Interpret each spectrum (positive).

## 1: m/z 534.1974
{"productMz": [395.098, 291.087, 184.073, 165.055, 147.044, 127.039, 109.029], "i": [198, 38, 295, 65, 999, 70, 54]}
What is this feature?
Ion formula C26H32NO11+; adduct and structure open. Likely class: Cinnamic acids and derivatives. (p = 1.00). It comes off at 378 s.
Fragment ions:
- m/z 395.098 C18H19O10+
- m/z 184.073 C9H12O4+•
- m/z 165.055 C9H9O3+
- m/z 147.044 C9H7O2+
- m/z 127.039 C6H7O3+
- m/z 109.029 C6H5O2+

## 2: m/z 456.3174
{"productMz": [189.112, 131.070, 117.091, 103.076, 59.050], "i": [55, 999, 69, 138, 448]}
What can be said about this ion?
Ion C21H46NO9+, likely [M+NH4]+ of C21H42O9; structure open. Likely class: Organooxygen compounds. (p = 0.99). It comes off at 378 s.
Fragment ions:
- m/z 189.112 C9H17O4+
- m/z 131.070 C6H11O3+
- m/z 117.091 C6H13O2+
- m/z 103.076 C5H11O2+
- m/z 59.050 C3H7O+
Candidates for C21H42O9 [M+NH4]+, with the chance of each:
- CC(O)COC(C)COC(C)COC(C)COC(C)COC(C)COC(C)C(=O)O (in silico): 0.15
- CC(O)COC(C)COC(C)COC(C)COC(C)COC(C)COCCC(=O)O: 0.05
- none of these: 0.80

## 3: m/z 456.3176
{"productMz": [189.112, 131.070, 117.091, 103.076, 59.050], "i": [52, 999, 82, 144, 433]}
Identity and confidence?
Ion C21H46NO9+, likely [M+NH4]+ of C21H42O9; structure open. Likely class: Organooxygen compounds. (p = 0.99). It comes off at 379 s.
Fragment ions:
- m/z 189.112 C9H17O4+
- m/z 131.070 C6H11O3+
- m/z 117.091 C6H13O2+
- m/z 103.076 C5H11O2+
- m/z 59.050 C3H7O+
Candidates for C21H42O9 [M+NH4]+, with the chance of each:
- CC(O)COC(C)COC(C)COC(C)COC(C)COC(C)COC(C)C(=O)O (in silico): 0.15
- CC(O)COC(C)COC(C)COC(C)COC(C)COC(C)COCCC(=O)O: 0.05
- none of these: 0.80

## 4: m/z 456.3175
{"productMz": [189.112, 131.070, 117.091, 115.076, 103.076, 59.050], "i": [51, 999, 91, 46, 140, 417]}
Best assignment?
Ion C21H46NO9+, likely [M+NH4]+ of C21H42O9; structure open. Likely class: Organooxygen compounds. (p = 0.99). It comes off at 380 s.
Fragment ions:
- m/z 189.112 C9H17O4+
- m/z 131.070 C6H11O3+
- m/z 117.091 C6H13O2+
- m/z 115.076 C6H11O2+
- m/z 103.076 C5H11O2+
- m/z 59.050 C3H7O+
Candidates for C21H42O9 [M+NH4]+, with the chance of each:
- CC(O)COC(C)COC(C)COC(C)COC(C)COC(C)COC(C)C(=O)O (in silico): 0.15
- CC(O)COC(C)COC(C)COC(C)COC(C)COC(C)COCCC(=O)O: 0.05
- none of these: 0.80

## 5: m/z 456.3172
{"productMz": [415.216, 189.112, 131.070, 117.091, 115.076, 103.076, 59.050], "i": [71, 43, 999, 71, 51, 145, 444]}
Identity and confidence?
Ion C21H46NO9+, likely [M+NH4]+ of C21H42O9; structure open. Likely class: Organooxygen compounds. (p = 0.99). It comes off at 381 s.
Fragment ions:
- m/z 189.112 C9H17O4+
- m/z 131.070 C6H11O3+
- m/z 117.091 C6H13O2+
- m/z 115.076 C6H11O2+
- m/z 103.076 C5H11O2+
- m/z 59.050 C3H7O+
Candidates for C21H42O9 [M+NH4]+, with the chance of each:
- CC(O)COC(C)COC(C)COC(C)COC(C)COC(C)COC(C)C(=O)O (in silico): 0.15
- CC(O)COC(C)COC(C)COC(C)COC(C)COC(C)COCCC(=O)O: 0.05
- none of these: 0.80

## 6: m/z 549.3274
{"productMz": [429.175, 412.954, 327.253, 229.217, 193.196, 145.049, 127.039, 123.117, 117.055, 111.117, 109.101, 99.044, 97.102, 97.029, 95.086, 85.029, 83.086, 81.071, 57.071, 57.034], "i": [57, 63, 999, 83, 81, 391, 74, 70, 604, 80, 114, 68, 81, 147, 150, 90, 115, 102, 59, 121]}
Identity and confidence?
Ion C27H49O11+, likely [M+H]+ of C27H48O11; structure open. (p = 0.95). It comes off at 383 s.
Fragment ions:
- m/z 327.253 C19H35O4+
- m/z 229.217 C14H29O2+
- m/z 193.196 C14H25+
- m/z 145.049 C6H9O4+
- m/z 127.039 C6H7O3+
- m/z 123.117 C9H15+
- m/z 117.055 C5H9O3+
- m/z 111.117 C8H15+
- m/z 109.101 C8H13+
- m/z 99.044 C5H7O2+
- m/z 97.102 C7H13+
- m/z 97.029 C5H5O2+
- m/z 95.086 C7H11+
- m/z 85.029 C4H5O2+
- m/z 83.086 C6H11+
- m/z 81.071 C6H9+
- m/z 57.071 C4H9+
- m/z 57.034 C3H5O+

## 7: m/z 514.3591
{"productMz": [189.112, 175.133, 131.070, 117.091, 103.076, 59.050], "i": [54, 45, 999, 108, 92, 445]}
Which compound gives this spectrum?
Ion C24H52NO10+, likely [M+NH4]+ of C24H48O10; structure open. (p = 0.98). It comes off at 399 s.
Fragment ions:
- m/z 189.112 C9H17O4+
- m/z 175.133 C9H19O3+
- m/z 131.070 C6H11O3+
- m/z 117.091 C6H13O2+
- m/z 103.076 C5H11O2+
- m/z 59.050 C3H7O+
Candidates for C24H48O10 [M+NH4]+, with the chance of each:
- CC(O)COC(C)COC(C)COC(C)COC(C)COC(C)COC(C)COC(C)C(=O)O (in silico): 0.16
- CC(O)COC(C)COC(C)COC(C)C(=O)OC(C)COC(C)COC(C)COC(C)CO: 0.08
- CC(O)COC(C)COC(C)COC(C)COC(C)COC(C)COC(C)COCCC(=O)O: 0.04
- none of these: 0.72

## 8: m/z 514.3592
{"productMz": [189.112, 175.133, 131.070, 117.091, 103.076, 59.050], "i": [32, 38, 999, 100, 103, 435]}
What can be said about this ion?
Ion C24H52NO10+, likely [M+NH4]+ of C24H48O10; structure open. (p = 0.98). It comes off at 400 s.
Fragment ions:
- m/z 131.070 C6H11O3+
- m/z 117.091 C6H13O2+
- m/z 103.076 C5H11O2+
- m/z 59.050 C3H7O+
Candidates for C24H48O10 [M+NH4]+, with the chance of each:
- CC(O)COC(C)COC(C)COC(C)COC(C)COC(C)COC(C)COC(C)C(=O)O (in silico): 0.16
- CC(O)COC(C)COC(C)COC(C)C(=O)OC(C)COC(C)COC(C)COC(C)CO: 0.08
- CC(O)COC(C)COC(C)COC(C)COC(C)COC(C)COC(C)COCCC(=O)O: 0.04
- none of these: 0.72

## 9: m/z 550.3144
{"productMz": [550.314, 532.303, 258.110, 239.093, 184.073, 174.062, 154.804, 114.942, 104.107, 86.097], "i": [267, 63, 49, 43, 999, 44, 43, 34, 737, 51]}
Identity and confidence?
Ion formula C26H49NO9P+; adduct and structure open. Likely class: Glycerophospholipids. (p = 0.93). It comes off at 401 s.
Fragment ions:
- m/z 550.314 precursor
- m/z 532.303 C26H47NO8P+ (loss of H2O)
- m/z 258.110 C8H21NO6P+
- m/z 239.093 C12H15O5+
- m/z 184.073 C5H15NO4P+
- m/z 104.107 C5H14NO+
- m/z 86.097 C5H12N+

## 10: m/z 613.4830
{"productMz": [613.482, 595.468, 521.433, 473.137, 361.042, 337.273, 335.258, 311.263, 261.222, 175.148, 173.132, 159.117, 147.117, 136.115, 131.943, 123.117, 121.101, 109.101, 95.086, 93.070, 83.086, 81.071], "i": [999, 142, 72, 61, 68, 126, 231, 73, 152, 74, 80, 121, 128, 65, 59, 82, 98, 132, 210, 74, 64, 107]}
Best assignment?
Best ion formula, uncertain: C39H65O5+. It comes off at 402 s.
Fragment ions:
- m/z 613.482 precursor
- m/z 335.258 C21H35O3+
- m/z 261.222 C18H29O+
- m/z 175.148 C13H19+
- m/z 173.132 C13H17+
- m/z 159.117 C12H15+
- m/z 147.117 C11H15+
- m/z 123.117 C9H15+
- m/z 121.101 C9H13+
- m/z 109.101 C8H13+
- m/z 95.086 C7H11+
- m/z 93.070 C7H9+
- m/z 83.086 C6H11+
- m/z 81.071 C6H9+

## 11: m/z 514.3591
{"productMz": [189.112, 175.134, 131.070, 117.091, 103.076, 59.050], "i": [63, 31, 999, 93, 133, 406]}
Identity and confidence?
Ion C24H52NO10+, likely [M+NH4]+ of C24H48O10; structure open. (p = 0.98). It comes off at 402 s.
Fragment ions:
- m/z 189.112 C9H17O4+
- m/z 131.070 C6H11O3+
- m/z 117.091 C6H13O2+
- m/z 103.076 C5H11O2+
- m/z 59.050 C3H7O+
Candidates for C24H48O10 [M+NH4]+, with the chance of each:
- CC(O)COC(C)COC(C)COC(C)COC(C)COC(C)COC(C)COC(C)C(=O)O (in silico): 0.16
- CC(O)COC(C)COC(C)COC(C)C(=O)OC(C)COC(C)COC(C)COC(C)CO: 0.08
- CC(O)COC(C)COC(C)COC(C)COC(C)COC(C)COC(C)COCCC(=O)O: 0.04
- none of these: 0.72

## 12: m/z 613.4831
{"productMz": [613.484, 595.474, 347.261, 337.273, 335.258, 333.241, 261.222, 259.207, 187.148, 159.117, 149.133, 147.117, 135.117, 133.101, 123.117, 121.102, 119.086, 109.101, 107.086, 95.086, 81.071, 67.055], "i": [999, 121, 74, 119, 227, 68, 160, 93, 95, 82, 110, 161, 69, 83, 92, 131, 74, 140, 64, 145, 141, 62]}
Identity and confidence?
Ion C39H65O5+, likely [M+H]+ of C39H64O5; structure open. Likely class: Glycerolipids. (p = 0.93). It comes off at 403 s.
Fragment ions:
- m/z 613.484 precursor
- m/z 595.474 C39H63O4+ (loss of H2O)
- m/z 335.258 C21H35O3+
- m/z 261.222 C18H29O+
- m/z 259.207 C18H27O+
- m/z 187.148 C14H19+
- m/z 159.117 C12H15+
- m/z 149.133 C11H17+
- m/z 147.117 C11H15+
- m/z 135.117 C10H15+
- m/z 133.101 C10H13+
- m/z 123.117 C9H15+
- m/z 121.102 C9H13+
- m/z 119.086 C9H11+
- m/z 109.101 C8H13+
- m/z 107.086 C8H11+
- m/z 95.086 C7H11+
- m/z 81.071 C6H9+
- m/z 67.055 C5H7+

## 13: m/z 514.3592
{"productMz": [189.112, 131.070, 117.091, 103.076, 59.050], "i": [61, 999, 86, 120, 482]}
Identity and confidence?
Ion C24H52NO10+, likely [M+NH4]+ of C24H48O10; structure open. (p = 0.98). It comes off at 404 s.
Fragment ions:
- m/z 189.112 C9H17O4+
- m/z 131.070 C6H11O3+
- m/z 117.091 C6H13O2+
- m/z 103.076 C5H11O2+
- m/z 59.050 C3H7O+
Candidates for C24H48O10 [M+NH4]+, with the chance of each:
- CC(O)COC(C)COC(C)COC(C)COC(C)COC(C)COC(C)COC(C)C(=O)O (in silico): 0.16
- CC(O)COC(C)COC(C)COC(C)C(=O)OC(C)COC(C)COC(C)COC(C)CO: 0.08
- CC(O)COC(C)COC(C)COC(C)COC(C)COC(C)COC(C)COCCC(=O)O: 0.04
- none of these: 0.72

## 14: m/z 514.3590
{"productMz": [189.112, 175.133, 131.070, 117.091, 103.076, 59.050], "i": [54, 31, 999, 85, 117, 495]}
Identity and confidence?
Ion C24H52NO10+, likely [M+NH4]+ of C24H48O10; structure open. (p = 0.98). It comes off at 405 s.
Fragment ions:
- m/z 189.112 C9H17O4+
- m/z 131.070 C6H11O3+
- m/z 117.091 C6H13O2+
- m/z 103.076 C5H11O2+
- m/z 59.050 C3H7O+
Candidates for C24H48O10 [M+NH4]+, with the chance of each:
- CC(O)COC(C)COC(C)COC(C)COC(C)COC(C)COC(C)COC(C)C(=O)O (in silico): 0.16
- CC(O)COC(C)COC(C)COC(C)C(=O)OC(C)COC(C)COC(C)COC(C)CO: 0.08
- CC(O)COC(C)COC(C)COC(C)COC(C)COC(C)COC(C)COCCC(=O)O: 0.04
- none of these: 0.72

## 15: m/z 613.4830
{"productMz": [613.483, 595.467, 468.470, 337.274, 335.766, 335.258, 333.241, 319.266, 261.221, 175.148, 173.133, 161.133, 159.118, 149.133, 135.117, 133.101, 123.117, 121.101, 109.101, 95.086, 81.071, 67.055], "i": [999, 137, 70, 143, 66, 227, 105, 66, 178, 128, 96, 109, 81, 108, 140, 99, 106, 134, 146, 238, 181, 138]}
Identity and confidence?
Ion C39H65O5+, likely [M+H]+ of C39H64O5; structure open. Likely class: Glycerolipids. (p = 0.92). It comes off at 406 s.
Fragment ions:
- m/z 613.483 precursor
- m/z 468.470 C34H60+•
- m/z 337.274 C21H37O3+
- m/z 335.258 C21H35O3+
- m/z 261.221 C18H29O+
- m/z 175.148 C13H19+
- m/z 173.133 C13H17+
- m/z 161.133 C12H17+
- m/z 159.118 C12H15+
- m/z 149.133 C11H17+
- m/z 135.117 C10H15+
- m/z 133.101 C10H13+
- m/z 123.117 C9H15+
- m/z 121.101 C9H13+
- m/z 109.101 C8H13+
- m/z 95.086 C7H11+
- m/z 81.071 C6H9+
- m/z 67.055 C5H7+

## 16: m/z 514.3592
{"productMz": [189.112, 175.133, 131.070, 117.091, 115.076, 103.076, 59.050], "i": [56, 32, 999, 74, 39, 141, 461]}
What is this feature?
Ion C24H52NO10+, likely [M+NH4]+ of C24H48O10; structure open. (p = 0.98). It comes off at 406 s.
Fragment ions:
- m/z 189.112 C9H17O4+
- m/z 131.070 C6H11O3+
- m/z 117.091 C6H13O2+
- m/z 103.076 C5H11O2+
- m/z 59.050 C3H7O+
Candidates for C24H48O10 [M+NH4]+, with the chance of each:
- CC(O)COC(C)COC(C)COC(C)COC(C)COC(C)COC(C)COC(C)C(=O)O (in silico): 0.16
- CC(O)COC(C)COC(C)COC(C)C(=O)OC(C)COC(C)COC(C)COC(C)CO: 0.08
- CC(O)COC(C)COC(C)COC(C)COC(C)COC(C)COC(C)COCCC(=O)O: 0.04
- none of these: 0.72

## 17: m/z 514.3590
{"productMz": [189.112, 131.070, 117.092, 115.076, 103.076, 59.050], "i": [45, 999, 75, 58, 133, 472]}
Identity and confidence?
Ion C24H52NO10+, likely [M+NH4]+ of C24H48O10; structure open. (p = 0.98). It comes off at 408 s.
Fragment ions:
- m/z 189.112 C9H17O4+
- m/z 131.070 C6H11O3+
- m/z 117.092 C6H13O2+
- m/z 115.076 C6H11O2+
- m/z 103.076 C5H11O2+
- m/z 59.050 C3H7O+
Candidates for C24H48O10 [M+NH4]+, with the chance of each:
- CC(O)COC(C)COC(C)COC(C)COC(C)COC(C)COC(C)COC(C)C(=O)O (in silico): 0.16
- CC(O)COC(C)COC(C)COC(C)C(=O)OC(C)COC(C)COC(C)COC(C)CO: 0.08
- CC(O)COC(C)COC(C)COC(C)COC(C)COC(C)COC(C)COCCC(=O)O: 0.04
- none of these: 0.72

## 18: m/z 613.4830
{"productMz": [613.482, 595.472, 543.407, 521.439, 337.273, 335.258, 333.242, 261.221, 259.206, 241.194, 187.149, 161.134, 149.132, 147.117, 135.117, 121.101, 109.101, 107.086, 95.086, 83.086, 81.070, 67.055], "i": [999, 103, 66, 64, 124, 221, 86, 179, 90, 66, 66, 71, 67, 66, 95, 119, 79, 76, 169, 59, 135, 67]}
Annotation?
Ion formula C39H65O5+; adduct and structure open. Likely class: Glycerolipids. (p = 1.00). It comes off at 408 s.
Fragment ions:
- m/z 613.482 precursor
- m/z 595.472 C39H63O4+ (loss of H2O)
- m/z 543.407 C34H55O5+ (loss of C5H10)
- m/z 335.258 C21H35O3+
- m/z 333.242 C21H33O3+
- m/z 261.221 C18H29O+
- m/z 259.206 C18H27O+
- m/z 187.149 C14H19+
- m/z 161.134 C12H17+
- m/z 149.132 C11H17+
- m/z 147.117 C11H15+
- m/z 135.117 C10H15+
- m/z 121.101 C9H13+
- m/z 109.101 C8H13+
- m/z 107.086 C8H11+
- m/z 95.086 C7H11+
- m/z 83.086 C6H11+
- m/z 81.070 C6H9+
- m/z 67.055 C5H7+

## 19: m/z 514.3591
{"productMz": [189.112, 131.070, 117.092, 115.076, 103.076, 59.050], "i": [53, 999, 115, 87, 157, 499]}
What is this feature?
Ion C24H52NO10+, likely [M+NH4]+ of C24H48O10; structure open. (p = 0.98). It comes off at 409 s.
Fragment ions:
- m/z 189.112 C9H17O4+
- m/z 131.070 C6H11O3+
- m/z 117.092 C6H13O2+
- m/z 115.076 C6H11O2+
- m/z 103.076 C5H11O2+
- m/z 59.050 C3H7O+
Candidates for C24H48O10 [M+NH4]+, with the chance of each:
- CC(O)COC(C)COC(C)COC(C)COC(C)COC(C)COC(C)COC(C)C(=O)O (in silico): 0.16
- CC(O)COC(C)COC(C)COC(C)C(=O)OC(C)COC(C)COC(C)COC(C)CO: 0.08
- CC(O)COC(C)COC(C)COC(C)COC(C)COC(C)COC(C)COCCC(=O)O: 0.04
- none of these: 0.72

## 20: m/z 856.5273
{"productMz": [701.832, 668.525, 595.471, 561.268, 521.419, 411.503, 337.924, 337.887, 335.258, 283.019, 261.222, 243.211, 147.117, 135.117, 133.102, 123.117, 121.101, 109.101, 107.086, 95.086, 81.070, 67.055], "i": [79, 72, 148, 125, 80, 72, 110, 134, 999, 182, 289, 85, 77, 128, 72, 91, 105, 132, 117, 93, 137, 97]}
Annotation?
Fragments are those of a sulfoquinovosyldiacylglycerol. Mass fits SQDG 18:3_18:3, C45H74O12S, as [M+NH4]+. Chain lengths come from the fragments; sn-positions and double-bond positions are open. It comes off at 411 s.
Fragment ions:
- m/z 668.525 C42H70NO5+
- m/z 521.419 C36H57S+
- m/z 335.258 C21H35O3+
- m/z 261.222 C18H29O+
- m/z 243.211 C18H27+
- m/z 147.117 C11H15+
- m/z 135.117 C10H15+
- m/z 133.102 C10H13+
- m/z 123.117 C9H15+
- m/z 121.101 C9H13+
- m/z 109.101 C8H13+
- m/z 107.086 C8H11+
- m/z 95.086 C7H11+
- m/z 81.070 C6H9+
- m/z 67.055 C5H7+

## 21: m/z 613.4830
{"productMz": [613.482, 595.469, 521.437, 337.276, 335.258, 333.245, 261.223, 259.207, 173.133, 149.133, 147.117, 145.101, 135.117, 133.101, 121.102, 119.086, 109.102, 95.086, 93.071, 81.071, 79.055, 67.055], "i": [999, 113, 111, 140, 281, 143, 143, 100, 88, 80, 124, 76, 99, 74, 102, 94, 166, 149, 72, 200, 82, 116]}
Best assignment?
Ion C39H65O5+, likely [M+H]+ of C39H64O5; structure open. Likely class: Glycerolipids. (p = 0.95). It comes off at 411 s.
Fragment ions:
- m/z 613.482 precursor
- m/z 521.437 C36H57O2+ (loss of C3H8O3)
- m/z 335.258 C21H35O3+
- m/z 261.223 C18H29O+
- m/z 259.207 C18H27O+
- m/z 173.133 C13H17+
- m/z 149.133 C11H17+
- m/z 147.117 C11H15+
- m/z 145.101 C11H13+
- m/z 135.117 C10H15+
- m/z 133.101 C10H13+
- m/z 121.102 C9H13+
- m/z 119.086 C9H11+
- m/z 109.102 C8H13+
- m/z 95.086 C7H11+
- m/z 93.071 C7H9+
- m/z 81.071 C6H9+
- m/z 79.055 C6H7+
- m/z 67.055 C5H7+

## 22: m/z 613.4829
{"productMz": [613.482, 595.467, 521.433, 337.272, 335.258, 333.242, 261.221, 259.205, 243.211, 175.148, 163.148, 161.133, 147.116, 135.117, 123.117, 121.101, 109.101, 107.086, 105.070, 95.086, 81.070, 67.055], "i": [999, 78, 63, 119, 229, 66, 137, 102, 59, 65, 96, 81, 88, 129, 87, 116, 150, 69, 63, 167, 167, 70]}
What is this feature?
Ion C39H65O5+, likely [M+H]+ of C39H64O5; structure open. (p = 0.94). It comes off at 414 s.
Fragment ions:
- m/z 613.482 precursor
- m/z 335.258 C21H35O3+
- m/z 261.221 C18H29O+
- m/z 243.211 C18H27+
- m/z 175.148 C13H19+
- m/z 163.148 C12H19+
- m/z 161.133 C12H17+
- m/z 147.116 C11H15+
- m/z 135.117 C10H15+
- m/z 123.117 C9H15+
- m/z 121.101 C9H13+
- m/z 109.101 C8H13+
- m/z 107.086 C8H11+
- m/z 105.070 C8H9+
- m/z 95.086 C7H11+
- m/z 81.070 C6H9+
- m/z 67.055 C5H7+

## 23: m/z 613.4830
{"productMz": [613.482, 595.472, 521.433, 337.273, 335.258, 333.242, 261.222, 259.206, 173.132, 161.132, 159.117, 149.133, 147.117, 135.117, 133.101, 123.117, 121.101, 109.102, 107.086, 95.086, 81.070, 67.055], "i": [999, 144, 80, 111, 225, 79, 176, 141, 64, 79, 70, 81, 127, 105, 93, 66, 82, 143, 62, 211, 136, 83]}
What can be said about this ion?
Ion C39H65O5+, likely [M+H]+ of C39H64O5; structure open. Likely class: Glycerolipids. (p = 0.94). It comes off at 415 s.
Fragment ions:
- m/z 613.482 precursor
- m/z 595.472 C39H63O4+ (loss of H2O)
- m/z 335.258 C21H35O3+
- m/z 261.222 C18H29O+
- m/z 259.206 C18H27O+
- m/z 173.132 C13H17+
- m/z 161.132 C12H17+
- m/z 159.117 C12H15+
- m/z 149.133 C11H17+
- m/z 147.117 C11H15+
- m/z 135.117 C10H15+
- m/z 133.101 C10H13+
- m/z 123.117 C9H15+
- m/z 121.101 C9H13+
- m/z 109.102 C8H13+
- m/z 107.086 C8H11+
- m/z 95.086 C7H11+
- m/z 81.070 C6H9+
- m/z 67.055 C5H7+

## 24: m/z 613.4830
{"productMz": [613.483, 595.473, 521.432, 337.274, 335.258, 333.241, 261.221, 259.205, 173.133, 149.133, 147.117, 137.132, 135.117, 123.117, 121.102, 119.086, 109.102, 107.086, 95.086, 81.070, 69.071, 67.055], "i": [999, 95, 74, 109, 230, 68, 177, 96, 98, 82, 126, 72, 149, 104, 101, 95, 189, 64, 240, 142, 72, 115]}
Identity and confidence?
Ion formula C39H65O5+; adduct and structure open. Likely class: Glycerolipids. (p = 1.00). It comes off at 417 s.
Fragment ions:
- m/z 613.483 precursor
- m/z 595.473 C39H63O4+ (loss of H2O)
- m/z 337.274 C21H37O3+
- m/z 335.258 C21H35O3+
- m/z 261.221 C18H29O+
- m/z 259.205 C18H27O+
- m/z 173.133 C13H17+
- m/z 149.133 C11H17+
- m/z 147.117 C11H15+
- m/z 137.132 C10H17+
- m/z 135.117 C10H15+
- m/z 123.117 C9H15+
- m/z 121.102 C9H13+
- m/z 119.086 C9H11+
- m/z 109.102 C8H13+
- m/z 107.086 C8H11+
- m/z 95.086 C7H11+
- m/z 81.070 C6H9+
- m/z 69.071 C5H9+
- m/z 67.055 C5H7+

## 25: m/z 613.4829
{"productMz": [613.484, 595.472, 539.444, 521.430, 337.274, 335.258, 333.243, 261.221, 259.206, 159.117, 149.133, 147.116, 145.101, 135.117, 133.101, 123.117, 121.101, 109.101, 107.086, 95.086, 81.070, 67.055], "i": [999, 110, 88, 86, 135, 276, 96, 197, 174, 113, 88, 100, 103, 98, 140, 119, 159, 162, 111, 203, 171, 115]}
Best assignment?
Ion formula C39H65O5+; adduct and structure open. Likely class: Glycerolipids. (p = 1.00). It comes off at 418 s.
Fragment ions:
- m/z 613.484 precursor
- m/z 595.472 C39H63O4+ (loss of H2O)
- m/z 337.274 C21H37O3+
- m/z 335.258 C21H35O3+
- m/z 333.243 C21H33O3+
- m/z 261.221 C18H29O+
- m/z 259.206 C18H27O+
- m/z 159.117 C12H15+
- m/z 149.133 C11H17+
- m/z 147.116 C11H15+
- m/z 145.101 C11H13+
- m/z 135.117 C10H15+
- m/z 133.101 C10H13+
- m/z 123.117 C9H15+
- m/z 121.101 C9H13+
- m/z 109.101 C8H13+
- m/z 107.086 C8H11+
- m/z 95.086 C7H11+
- m/z 81.070 C6H9+
- m/z 67.055 C5H7+

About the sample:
Source: Prunus africana
Instrument: Orbitrap Fusion
Sample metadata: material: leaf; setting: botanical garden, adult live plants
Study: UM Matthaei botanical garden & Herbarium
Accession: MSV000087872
